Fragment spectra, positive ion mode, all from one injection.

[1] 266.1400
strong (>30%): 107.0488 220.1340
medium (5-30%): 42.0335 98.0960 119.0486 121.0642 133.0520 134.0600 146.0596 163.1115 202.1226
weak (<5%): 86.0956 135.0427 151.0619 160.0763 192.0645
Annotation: The ion is C14H20NO4+. Elutes at 3.5 min.
Peak assignments: 42.0335 C2H4N+; 86.0956 C5H12N+; 98.0960 C6H12N+; 107.0488 C7H7O+; 119.0486 C8H7O+; 121.0642 C8H9O+; 133.0520 C8H7NO+•; 134.0600 C8H8NO+; 146.0596 C9H8NO+; 163.1115 C11H15O+; 202.1226 C13H16NO+; 220.1340 C13H18NO2+

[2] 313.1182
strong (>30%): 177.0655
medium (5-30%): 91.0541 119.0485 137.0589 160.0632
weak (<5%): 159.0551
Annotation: Best formula C17H16N2O4 as [M+H]+; not identified further. Elutes at 3.5 min.
Peak assignments: 91.0541 C7H7+; 119.0485 C8H7O+; 137.0589 C8H9O2+; 160.0632 C9H8N2O+•; 177.0655 C9H9N2O2+

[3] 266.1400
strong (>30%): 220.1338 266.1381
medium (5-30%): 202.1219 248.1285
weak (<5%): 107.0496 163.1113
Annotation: The ion is C14H20NO4+. Elutes at 3.5 min.
Peak assignments: 107.0496 C7H7O+; 163.1113 C11H15O+; 202.1219 C13H16NO+; 220.1338 C13H18NO2+; 248.1285 C14H18NO3+; 266.1381 C14H20NO4+ precursor

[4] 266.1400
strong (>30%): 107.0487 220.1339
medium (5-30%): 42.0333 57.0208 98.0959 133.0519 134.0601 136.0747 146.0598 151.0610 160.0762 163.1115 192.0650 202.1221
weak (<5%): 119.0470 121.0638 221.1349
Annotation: The ion is C14H20NO4+. Class: Organooxygen compounds. Elutes at 3.5 min.
Peak assignments: 42.0333 C2H4N+; 98.0959 C6H12N+; 107.0487 C7H7O+; 133.0519 C8H7NO+•; 134.0601 C8H8NO+; 136.0747 C8H10NO+; 146.0598 C9H8NO+; 160.0762 C10H10NO+; 163.1115 C11H15O+; 192.0650 C10H10NO3+; 202.1221 C13H16NO+; 220.1339 C13H18NO2+

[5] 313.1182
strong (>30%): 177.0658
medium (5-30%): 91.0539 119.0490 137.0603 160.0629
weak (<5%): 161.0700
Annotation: Unknown. Elutes at 3.5 min.

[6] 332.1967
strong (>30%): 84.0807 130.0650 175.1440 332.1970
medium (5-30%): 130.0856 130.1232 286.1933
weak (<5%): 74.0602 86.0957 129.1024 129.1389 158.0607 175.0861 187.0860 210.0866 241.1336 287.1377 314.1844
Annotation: C18H26N3O3+; most likely C18H25N3O3 as [M+H]+. No structure assigned. Elutes at 3.5 min.
Chance of each structure for C18H25N3O3 [M+H]+: CN(C)CCCCC(NC(=O)Cc1c[nH]c2ccccc12)C(=O)O (in silico): 0.20; none of these: 0.80
Peak assignments: 84.0807 C5H10N+; 129.1024 C6H13N2O+; 129.1389 C7H17N2+; 130.0650 C9H8N+; 130.0856 C6H12NO2+; 130.1232 C7H16NO+; 175.1440 C8H19N2O2+; 187.0860 C11H11N2O+; 241.1336 C15H17N2O+; 287.1377 C16H19N2O3+; 314.1844 C18H24N3O2+; 332.1970 C18H26N3O3+ precursor

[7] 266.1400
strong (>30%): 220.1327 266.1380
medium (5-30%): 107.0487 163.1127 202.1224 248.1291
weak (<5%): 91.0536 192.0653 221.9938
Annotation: The ion is C14H20NO4+. Elutes at 3.5 min.
Peak assignments: 107.0487 C7H7O+; 202.1224 C13H16NO+; 220.1327 C13H18NO2+; 266.1380 C14H20NO4+ precursor

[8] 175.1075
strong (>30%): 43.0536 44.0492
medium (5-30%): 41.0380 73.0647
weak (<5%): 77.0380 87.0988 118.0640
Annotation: C7H15N2O3+; most likely C7H14N2O3 as [M+H]+. No structure assigned. Elutes at 3.6 min.
Chance of each structure for C7H14N2O3 [M+H]+: CC(C)CC(NC(N)=O)C(=O)O: 0.12; carbamoyl (2S)-2-amino-4-methylpentanoate, CC(C)CC(N)C(=O)OC(N)=O: 0.06; none of these: 0.82
Peak assignments: 41.0380 C3H5+; 43.0536 C3H7+; 44.0492 C2H6N+; 73.0647 C4H9O+; 77.0380 C6H5+

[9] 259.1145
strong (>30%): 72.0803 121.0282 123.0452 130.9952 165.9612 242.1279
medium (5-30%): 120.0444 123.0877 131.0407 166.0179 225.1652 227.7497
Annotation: Unassigned. Elutes at 3.6 min.

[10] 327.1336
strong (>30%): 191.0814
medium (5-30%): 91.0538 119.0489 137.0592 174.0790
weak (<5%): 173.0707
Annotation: Tentative composition C18H19N2O4+. Elutes at 3.7 min.
Peak assignments: 91.0538 C7H7+; 119.0489 C8H7O+; 137.0592 C8H9O2+; 173.0707 C10H9N2O+; 174.0790 C10H10N2O+•; 191.0814 C10H11N2O2+

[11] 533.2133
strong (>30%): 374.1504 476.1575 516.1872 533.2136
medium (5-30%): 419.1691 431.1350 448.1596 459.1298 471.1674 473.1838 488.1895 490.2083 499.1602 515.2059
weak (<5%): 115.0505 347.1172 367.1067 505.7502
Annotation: Level 4: C20H34ClN8O5P | [M+H]+. Elutes at 3.7 min.
Peak assignments: 115.0505 C4H7N2O2+; 431.1350 C16H25ClN6O4P+; 448.1596 C16H28ClN7O4P+; 459.1298 C17H25ClN6O5P+; 471.1674 C19H29ClN6O4P+; 473.1838 C19H31ClN6O4P+; 476.1575 C17H28ClN7O5P+; 488.1895 C19H32ClN7O4P+; 490.2083 C19H34ClN7O4P+; 515.2059 C20H33ClN8O4P+; 516.1872 C20H32ClN7O5P+; 533.2136 C20H35ClN8O5P+ precursor

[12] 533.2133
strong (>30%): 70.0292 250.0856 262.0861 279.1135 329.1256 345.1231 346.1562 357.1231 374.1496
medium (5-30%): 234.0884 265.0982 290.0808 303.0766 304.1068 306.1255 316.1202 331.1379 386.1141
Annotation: Not annotated. Elutes at 3.7 min.

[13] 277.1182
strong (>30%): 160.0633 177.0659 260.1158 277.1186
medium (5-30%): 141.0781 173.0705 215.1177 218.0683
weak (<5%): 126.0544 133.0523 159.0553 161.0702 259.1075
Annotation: C14H17N2O4+; most likely C14H16N2O4 as [M+H]+. No structure assigned. Elutes at 3.8 min.
Peak assignments: 160.0633 C9H8N2O+•; 161.0702 C9H9N2O+; 173.0705 C10H9N2O+; 177.0659 C9H9N2O2+; 215.1177 C13H15N2O+; 218.0683 C11H10N2O3+•; 260.1158 C14H16N2O3+•; 277.1186 C14H17N2O4+ precursor

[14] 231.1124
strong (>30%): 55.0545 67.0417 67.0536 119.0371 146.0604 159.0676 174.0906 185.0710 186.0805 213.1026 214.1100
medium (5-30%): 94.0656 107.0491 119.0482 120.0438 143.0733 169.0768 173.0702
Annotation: The ion is C13H15N2O2+. Elutes at 3.8 min.
Peak assignments: 55.0545 C4H7+; 67.0536 C5H7+; 94.0656 C6H8N+; 107.0491 C7H7O+; 119.0371 C7H5NO+•; 119.0482 C8H7O+; 120.0438 C7H6NO+; 143.0733 C10H9N+•; 146.0604 C9H8NO+; 159.0676 C10H9NO+•; 173.0702 C10H9N2O+; 174.0906 C11H12NO+; 185.0710 C11H9N2O+; 213.1026 C13H13N2O+; 214.1100 C13H14N2O+•

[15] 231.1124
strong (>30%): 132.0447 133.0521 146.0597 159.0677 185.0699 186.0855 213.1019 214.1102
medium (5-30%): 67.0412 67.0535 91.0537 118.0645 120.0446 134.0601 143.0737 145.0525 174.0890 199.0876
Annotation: The ion is C13H15N2O2+. Elutes at 3.8 min.
Peak assignments: 67.0535 C5H7+; 91.0537 C7H7+; 118.0645 C8H8N+; 120.0446 C7H6NO+; 132.0447 C8H6NO+; 133.0521 C8H7NO+•; 134.0601 C8H8NO+; 145.0525 C9H7NO+•; 146.0597 C9H8NO+; 159.0677 C10H9NO+•; 185.0699 C11H9N2O+; 213.1019 C13H13N2O+; 214.1102 C13H14N2O+•

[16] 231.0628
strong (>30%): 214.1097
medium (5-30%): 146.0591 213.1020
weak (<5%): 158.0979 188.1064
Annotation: Not annotated. Elutes at 3.8 min.

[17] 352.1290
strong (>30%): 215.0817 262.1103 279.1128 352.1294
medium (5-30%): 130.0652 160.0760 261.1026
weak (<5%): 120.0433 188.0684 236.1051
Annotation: C19H18N3O4+; most likely C19H17N3O4 as [M+H]+. No structure assigned. Elutes at 3.8 min.
Peak assignments: 130.0652 C9H8N+; 160.0760 C10H10NO+; 215.0817 C12H11N2O2+; 236.1051 C16H14NO+; 261.1026 C17H13N2O+; 262.1103 C17H14N2O+•; 279.1128 C17H15N2O2+; 352.1294 C19H18N3O4+ precursor

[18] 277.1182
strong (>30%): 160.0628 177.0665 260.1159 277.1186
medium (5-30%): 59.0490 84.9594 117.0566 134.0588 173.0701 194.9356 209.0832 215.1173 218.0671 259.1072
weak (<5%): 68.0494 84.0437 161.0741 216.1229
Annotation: C14H17N2O4+; most likely C14H16N2O4 as [M+H]+. No structure assigned. Elutes at 3.8 min.
Peak assignments: 59.0490 C3H7O+; 68.0494 C4H6N+; 134.0588 C8H8NO+; 160.0628 C9H8N2O+•; 173.0701 C10H9N2O+; 215.1173 C13H15N2O+; 218.0671 C11H10N2O3+•; 259.1072 C14H15N2O3+; 260.1159 C14H16N2O3+•; 277.1186 C14H17N2O4+ precursor

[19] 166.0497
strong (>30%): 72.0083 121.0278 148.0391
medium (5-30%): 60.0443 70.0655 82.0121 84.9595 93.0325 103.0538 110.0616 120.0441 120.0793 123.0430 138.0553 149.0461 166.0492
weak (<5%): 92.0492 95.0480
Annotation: C8H8NO3+; most likely C8H7NO3 as [M+H]+. No structure assigned. Elutes at 3.9 min.
Peak assignments: 72.0083 C2H2NO2+; 93.0325 C6H5O+; 95.0480 C6H7O+; 120.0441 C7H6NO+; 121.0278 C7H5O2+; 123.0430 C7H7O2+; 138.0553 C7H8NO2+; 148.0391 C8H6NO2+; 149.0461 C8H7NO2+•; 166.0492 C8H8NO3+ precursor

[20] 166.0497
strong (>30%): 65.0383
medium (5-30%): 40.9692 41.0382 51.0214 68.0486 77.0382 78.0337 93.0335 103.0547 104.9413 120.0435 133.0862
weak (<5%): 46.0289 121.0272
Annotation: C8H8NO3+; most likely C8H7NO3 as [M+H]+. No structure assigned. Elutes at 3.9 min.
Peak assignments: 41.0382 C3H5+; 65.0383 C5H5+; 68.0486 C4H6N+; 77.0382 C6H5+; 78.0337 C5H4N+; 93.0335 C6H5O+; 120.0435 C7H6NO+; 121.0272 C7H5O2+

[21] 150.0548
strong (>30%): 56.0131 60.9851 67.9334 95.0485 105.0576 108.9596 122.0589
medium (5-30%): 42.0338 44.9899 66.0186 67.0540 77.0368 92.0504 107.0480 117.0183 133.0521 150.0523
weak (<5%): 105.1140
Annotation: The ion is C8H8NO2+. Elutes at 3.9 min.
Peak assignments: 42.0338 C2H4N+; 56.0131 C2H2NO+; 67.0540 C5H7+; 95.0485 C6H7O+; 105.0576 C7H7N+•; 107.0480 C7H7O+; 122.0589 C7H8NO+; 133.0521 C8H7NO+•

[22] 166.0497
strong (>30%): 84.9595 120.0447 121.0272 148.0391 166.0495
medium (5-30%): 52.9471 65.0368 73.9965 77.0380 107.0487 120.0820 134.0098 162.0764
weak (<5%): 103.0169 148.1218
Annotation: C8H8NO3+; most likely C8H7NO3 as [M+H]+. No structure assigned. Elutes at 3.9 min.
Chance of each structure for C8H7NO3 [M+H]+: 6,7-dihydro-5H-furo[2,3-c]azepine-4,8-dione, O=C1CCNC(=O)c2occc21: 0.28; 3-hydroxy-2,3-dihydro-1H-indole-5,6-dione, O=C1C=C2NCC(O)C2=CC1=O: 0.08; Formylanthranilic acid, O=CNc1ccccc1C(=O)O: 0.06; none of these: 0.58
Peak assignments: 77.0380 C6H5+; 107.0487 C7H7O+; 120.0447 C7H6NO+; 121.0272 C7H5O2+; 148.0391 C8H6NO2+; 166.0495 C8H8NO3+ precursor

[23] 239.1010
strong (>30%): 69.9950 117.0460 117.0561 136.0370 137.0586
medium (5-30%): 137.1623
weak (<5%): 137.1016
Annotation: No confident match or formula. Elutes at 4.0 min.

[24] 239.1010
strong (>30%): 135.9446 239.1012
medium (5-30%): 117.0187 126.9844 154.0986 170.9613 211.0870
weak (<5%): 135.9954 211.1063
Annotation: No annotation. Elutes at 4.0 min.

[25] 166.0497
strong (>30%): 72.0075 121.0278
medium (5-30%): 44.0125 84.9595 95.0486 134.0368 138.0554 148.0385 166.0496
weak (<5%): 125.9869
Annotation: C8H8NO3+; most likely C8H7NO3 as [M+H]+. No structure assigned. Elutes at 4.0 min.
Peak assignments: 44.0125 CH2NO+; 72.0075 C2H2NO2+; 95.0486 C6H7O+; 121.0278 C7H5O2+; 138.0554 C7H8NO2+; 148.0385 C8H6NO2+; 166.0496 C8H8NO3+ precursor

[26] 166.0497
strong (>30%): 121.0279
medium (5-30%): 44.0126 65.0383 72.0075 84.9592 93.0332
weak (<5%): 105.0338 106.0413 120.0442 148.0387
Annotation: C8H8NO3+; most likely C8H7NO3 as [M+H]+. No structure assigned. Elutes at 4.0 min.
Peak assignments: 44.0126 CH2NO+; 65.0383 C5H5+; 72.0075 C2H2NO2+; 93.0332 C6H5O+; 105.0338 C7H5O+; 120.0442 C7H6NO+; 121.0279 C7H5O2+; 148.0387 C8H6NO2+

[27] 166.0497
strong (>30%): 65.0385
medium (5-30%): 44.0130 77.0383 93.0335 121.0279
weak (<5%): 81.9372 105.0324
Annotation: C8H8NO3+; most likely C8H7NO3 as [M+H]+. No structure assigned. Elutes at 4.0 min.
Peak assignments: 44.0130 CH2NO+; 65.0385 C5H5+; 77.0383 C6H5+; 93.0335 C6H5O+; 105.0324 C7H5O+; 121.0279 C7H5O2+

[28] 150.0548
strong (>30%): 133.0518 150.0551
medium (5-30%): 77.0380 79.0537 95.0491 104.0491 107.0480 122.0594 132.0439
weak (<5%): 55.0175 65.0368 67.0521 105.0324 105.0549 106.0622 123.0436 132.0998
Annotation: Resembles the [M+H]+ spectrum of Jineol (Oc1cnc2c(O)cccc2c1, m/z 162.0550); the precursor differs by -C. (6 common, 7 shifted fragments) So [M+H]+ of C8H7NO2. The formula is firmer than the structure. Elutes at 4.0 min.
Peak assignments: 77.0380 C6H5+; 79.0537 C6H7+; 95.0491 C6H7O+; 104.0491 C7H6N+; 105.0324 C7H5O+; 107.0480 C7H7O+; 122.0594 C7H8NO+; 132.0439 C8H6NO+; 133.0518 C8H7NO+•; 150.0551 C8H8NO2+ precursor

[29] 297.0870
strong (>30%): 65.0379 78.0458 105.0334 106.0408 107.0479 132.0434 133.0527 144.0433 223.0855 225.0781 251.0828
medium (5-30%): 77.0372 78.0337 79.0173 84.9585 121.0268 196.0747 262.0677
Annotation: C16H13N2O4+; most likely C16H12N2O4 as [M+H]+. No structure assigned. Elutes at 4.0 min.
Peak assignments: 65.0379 C5H5+; 78.0337 C5H4N+; 78.0458 C6H6+•; 79.0173 C5H3O+; 105.0334 C7H5O+; 106.0408 C7H6O+•; 107.0479 C7H7O+; 132.0434 C8H6NO+; 133.0527 C8H7NO+•; 144.0433 C9H6NO+; 196.0747 C13H10NO+; 223.0855 C14H11N2O+; 225.0781 C14H11NO2+•

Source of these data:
Organism or sample type: Aspergillus section Flavi
Instrument: Agilent Quadrupole Time-of-Flight LC/MS
Time: 7 days
Extract: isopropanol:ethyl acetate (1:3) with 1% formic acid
Medium: Czapek yeast agar (CYA)
Material: agar culture plugs
Dataset: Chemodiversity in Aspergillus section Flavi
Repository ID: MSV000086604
